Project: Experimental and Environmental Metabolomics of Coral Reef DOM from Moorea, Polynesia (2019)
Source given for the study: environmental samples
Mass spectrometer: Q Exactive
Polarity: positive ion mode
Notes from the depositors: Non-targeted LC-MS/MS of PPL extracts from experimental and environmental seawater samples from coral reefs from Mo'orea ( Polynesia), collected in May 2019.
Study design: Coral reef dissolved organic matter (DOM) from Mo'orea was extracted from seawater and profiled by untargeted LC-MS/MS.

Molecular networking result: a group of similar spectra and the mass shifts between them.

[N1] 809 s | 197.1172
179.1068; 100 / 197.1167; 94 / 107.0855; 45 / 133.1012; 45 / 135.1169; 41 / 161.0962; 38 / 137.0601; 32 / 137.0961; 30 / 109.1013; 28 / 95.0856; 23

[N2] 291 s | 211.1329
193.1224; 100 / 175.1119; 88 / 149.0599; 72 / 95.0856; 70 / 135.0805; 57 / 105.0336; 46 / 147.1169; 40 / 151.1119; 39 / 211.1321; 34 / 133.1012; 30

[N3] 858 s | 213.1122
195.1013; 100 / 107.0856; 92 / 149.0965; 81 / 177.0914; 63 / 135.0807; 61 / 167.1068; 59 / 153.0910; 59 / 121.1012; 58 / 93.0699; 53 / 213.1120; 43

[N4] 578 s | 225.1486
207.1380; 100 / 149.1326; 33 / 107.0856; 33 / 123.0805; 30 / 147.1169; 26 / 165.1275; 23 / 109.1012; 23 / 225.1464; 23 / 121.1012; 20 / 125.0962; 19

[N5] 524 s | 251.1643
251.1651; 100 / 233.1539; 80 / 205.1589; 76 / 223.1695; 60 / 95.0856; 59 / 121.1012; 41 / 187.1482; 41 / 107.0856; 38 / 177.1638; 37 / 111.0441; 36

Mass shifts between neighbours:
N3 - N1: 15.9950 (+O)
N4 - N1: 28.0314 (+C2H4)
N2 - N1: 14.0157 (+CH2)
N5 - N1: 54.0471 (+C4H6)

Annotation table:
N1: Neutral losses: H2O (water) to 179.1068, H4O2 (two waters) to 161.0962. Formula C11H16O3, ion [M+H]+. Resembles Loliolide (C12(C)CC(O)CC(C)(C)C1=CC(=O)O2) but not peak for peak; possibly an isomer.
N3: The ion is C11H17O4+.
N4: Ion C13H21O3+, likely [M+H]+ of C13H20O3; structure open.
N2: Ion C12H19O3+, likely [M+H]+ of C12H18O3; structure open.
N5: Ion C15H23O3+, likely [M+H]+ of C15H22O3; structure open.
